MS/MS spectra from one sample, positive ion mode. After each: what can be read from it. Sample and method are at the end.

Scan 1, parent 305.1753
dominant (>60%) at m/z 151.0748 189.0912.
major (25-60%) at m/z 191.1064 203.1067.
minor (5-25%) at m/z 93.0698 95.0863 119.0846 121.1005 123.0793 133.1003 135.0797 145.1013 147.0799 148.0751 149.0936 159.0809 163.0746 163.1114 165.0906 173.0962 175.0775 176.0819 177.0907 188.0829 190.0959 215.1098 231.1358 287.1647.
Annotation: The ion is C18H25O4+. (p = 0.97). Retention 293 s.
Peak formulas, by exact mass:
- 287.1647 C18H23O3+ (loss of H2O)
- 203.1067 C13H15O2+
- 191.1064 C12H15O2+
- 189.0912 C12H13O2+
- 177.0907 C11H13O2+
- 173.0962 C12H13O+
- 165.0906 C10H13O2+
- 163.1114 C11H15O+
- 163.0746 C10H11O2+
- 159.0809 C11H11O+
- 151.0748 C9H11O2+
- 147.0799 C10H11O+
- 145.1013 C11H13+
- 135.0797 C9H11O+
- 133.1003 C10H13+
- 123.0793 C8H11O+
- 121.1005 C9H13+
- 119.0846 C9H11+
- 95.0863 C7H11+
- 93.0698 C7H9+

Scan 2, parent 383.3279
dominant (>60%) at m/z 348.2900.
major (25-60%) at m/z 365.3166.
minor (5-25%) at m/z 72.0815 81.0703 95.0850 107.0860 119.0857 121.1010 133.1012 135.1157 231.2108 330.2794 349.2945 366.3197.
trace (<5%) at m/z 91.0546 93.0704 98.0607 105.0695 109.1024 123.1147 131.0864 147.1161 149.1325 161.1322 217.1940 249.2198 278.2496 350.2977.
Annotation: C22H43N2O3+; most likely C22H42N2O3 as [M+H]+. No structure assigned. (p = 0.85). Retention 300 s.
Peak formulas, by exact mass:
- 365.3166 C22H41N2O2+ (loss of H2O)
- 348.2900 C22H38NO2+ (loss of H2O + NH3)
- 330.2794 C22H36NO+ (loss of 2 H2O + NH3)
- 161.1322 C12H17+
- 149.1325 C11H17+
- 135.1157 C10H15+
- 133.1012 C10H13+
- 121.1010 C9H13+
- 119.0857 C9H11+
- 107.0860 C8H11+
- 105.0695 C8H9+
- 98.0607 C5H8NO+
- 95.0850 C7H11+
- 91.0546 C7H7+
- 81.0703 C6H9+
- 72.0815 C4H10N+

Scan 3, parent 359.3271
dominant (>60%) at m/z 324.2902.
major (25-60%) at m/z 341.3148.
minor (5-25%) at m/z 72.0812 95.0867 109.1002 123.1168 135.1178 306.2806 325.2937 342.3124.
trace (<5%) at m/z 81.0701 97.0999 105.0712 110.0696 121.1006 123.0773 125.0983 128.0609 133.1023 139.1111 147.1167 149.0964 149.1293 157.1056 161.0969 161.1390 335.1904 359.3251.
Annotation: C20H43N2O3+; most likely C20H42N2O3 as [M+H]+. No structure assigned. (p = 0.91). Retention 303 s.
Possible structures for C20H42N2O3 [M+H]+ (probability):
- NCCCCNC(=O)CCCCCCCCC(O)CCCCCCO (in silico) 0.09
- NCCCCNC(=O)CCCCCCCC(O)CCCCCCCO (in silico) 0.07
- none of these 0.84
Peak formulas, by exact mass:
- 359.3251 C20H43N2O3+ precursor
- 341.3148 C20H41N2O2+ (loss of H2O)
- 324.2902 C20H38NO2+ (loss of H2O + NH3)
- 306.2806 C20H36NO+ (loss of 2 H2O + NH3)
- 123.1168 C9H15+
- 109.1002 C8H13+
- 81.0701 C6H9+
- 72.0812 C4H10N+

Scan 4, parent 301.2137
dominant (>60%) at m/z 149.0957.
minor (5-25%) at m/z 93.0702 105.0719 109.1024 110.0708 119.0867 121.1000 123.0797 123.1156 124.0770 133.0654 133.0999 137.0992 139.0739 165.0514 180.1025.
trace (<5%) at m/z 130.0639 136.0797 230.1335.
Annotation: The ion is C18H30NaO2+. This ion alone may not settle the call. (p = 0.96). Retention 310 s.
Peak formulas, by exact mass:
- 149.0957 C10H13O+
- 133.0654 C9H9O+
- 123.0797 C8H11O+
- 93.0702 C7H9+

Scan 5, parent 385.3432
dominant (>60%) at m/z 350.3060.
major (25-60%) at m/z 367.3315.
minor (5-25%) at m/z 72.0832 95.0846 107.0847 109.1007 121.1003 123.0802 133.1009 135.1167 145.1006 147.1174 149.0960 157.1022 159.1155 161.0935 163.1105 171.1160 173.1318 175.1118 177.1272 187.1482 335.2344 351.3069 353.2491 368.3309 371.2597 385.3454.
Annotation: Tentative composition C22H45N2O3+. (p = 0.69). Retention 318 s.
Peak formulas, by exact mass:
- 385.3454 C22H45N2O3+ precursor
- 367.3315 C22H43N2O2+ (loss of H2O)
- 350.3060 C22H40NO2+ (loss of H2O + NH3)
- 187.1482 C14H19+
- 177.1272 C12H17O+
- 175.1118 C12H15O+
- 173.1318 C13H17+
- 171.1160 C13H15+
- 149.0960 C10H13O+
- 147.1174 C11H15+
- 145.1006 C11H13+
- 135.1167 C10H15+
- 133.1009 C10H13+
- 123.0802 C8H11O+
- 121.1003 C9H13+
- 109.1007 C8H13+
- 107.0847 C8H11+
- 95.0846 C7H11+

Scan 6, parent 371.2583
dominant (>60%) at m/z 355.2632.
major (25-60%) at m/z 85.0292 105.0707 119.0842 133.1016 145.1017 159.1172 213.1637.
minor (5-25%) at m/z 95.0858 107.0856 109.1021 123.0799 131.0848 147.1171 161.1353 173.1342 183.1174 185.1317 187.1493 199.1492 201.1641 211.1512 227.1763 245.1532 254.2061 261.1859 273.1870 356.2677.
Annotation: Level 3: related to the [M+H-2H2O]+ ion of Cygnocholic acid, CC(CCC(=O)O)C1CC(O)C2C3C(O)CC4CC(O)CCC4(C)C3CCC12C, with -H2 (-2.0157 Da). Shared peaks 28, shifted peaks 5. Ion formula C24H35O3+. Treat the relationship as a lead only. Retention 352 s.
Peak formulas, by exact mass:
- 261.1859 C17H25O2+
- 245.1532 C16H21O2+
- 213.1637 C16H21+
- 201.1641 C15H21+
- 185.1317 C14H17+
- 183.1174 C14H15+
- 159.1172 C12H15+
- 147.1171 C11H15+
- 145.1017 C11H13+
- 133.1016 C10H13+
- 131.0848 C10H11+
- 107.0856 C8H11+
- 105.0707 C8H9+
- 95.0858 C7H11+

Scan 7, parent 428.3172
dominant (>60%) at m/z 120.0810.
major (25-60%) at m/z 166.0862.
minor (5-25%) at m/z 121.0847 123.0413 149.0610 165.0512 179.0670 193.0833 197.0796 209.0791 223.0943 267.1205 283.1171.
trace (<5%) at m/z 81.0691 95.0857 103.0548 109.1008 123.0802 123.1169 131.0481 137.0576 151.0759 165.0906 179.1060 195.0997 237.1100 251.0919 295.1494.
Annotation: C27H42NO3+; most likely C27H41NO3 as [M+H]+. No structure assigned. Class: Carboxylic acids and derivatives. (p = 0.97). Retention 480 s.
Peak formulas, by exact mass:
- 166.0862 C9H12NO2+
- 120.0810 C8H10N+
- 109.1008 C8H13+

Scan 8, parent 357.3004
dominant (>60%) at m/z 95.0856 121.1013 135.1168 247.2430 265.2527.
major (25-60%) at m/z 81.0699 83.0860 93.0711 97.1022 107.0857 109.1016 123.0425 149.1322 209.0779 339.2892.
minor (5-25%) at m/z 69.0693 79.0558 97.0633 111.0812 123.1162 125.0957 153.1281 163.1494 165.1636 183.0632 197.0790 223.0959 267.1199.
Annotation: C21H40O4, seen as [M+H]+: MG 18:1. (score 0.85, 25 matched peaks). Retention 482 s.
Peak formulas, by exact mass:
- 339.2892 C21H39O3+ (loss of H2O)
- 265.2527 C18H33O+ (loss of C3H8O3)
- 247.2430 C18H31+
- 165.1636 C12H21+
- 153.1281 C10H17O+
- 149.1322 C11H17+
- 135.1168 C10H15+
- 125.0957 C8H13O+
- 123.1162 C9H15+
- 121.1013 C9H13+
- 111.0812 C7H11O+
- 109.1016 C8H13+
- 107.0857 C8H11+
- 95.0856 C7H11+
- 83.0860 C6H11+
- 81.0699 C6H9+

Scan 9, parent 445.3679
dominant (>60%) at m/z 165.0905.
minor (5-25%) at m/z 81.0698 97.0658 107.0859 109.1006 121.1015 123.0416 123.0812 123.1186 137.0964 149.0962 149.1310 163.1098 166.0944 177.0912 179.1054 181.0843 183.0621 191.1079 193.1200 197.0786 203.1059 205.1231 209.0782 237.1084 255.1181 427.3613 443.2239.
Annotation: The ion is C29H49O3+. (p = 0.94). Retention 493 s.
Peak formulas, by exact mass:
- 205.1231 C13H17O2+
- 203.1059 C13H15O2+
- 179.1054 C11H15O2+
- 177.0912 C11H13O2+
- 165.0905 C10H13O2+
- 149.0962 C10H13O+
- 137.0964 C9H13O+
- 123.0812 C8H11O+
- 121.1015 C9H13+
- 109.1006 C8H13+
- 107.0859 C8H11+
- 81.0698 C6H9+

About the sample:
Sample origin: Mus musculus
Instrument: maXis
Preparation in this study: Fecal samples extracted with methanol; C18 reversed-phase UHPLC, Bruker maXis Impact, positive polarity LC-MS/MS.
Extract: methanol
Method: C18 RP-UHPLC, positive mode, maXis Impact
Material: feces
Dataset: SEED Mouse Fecal
Keywords: mouse, fecal, SEED
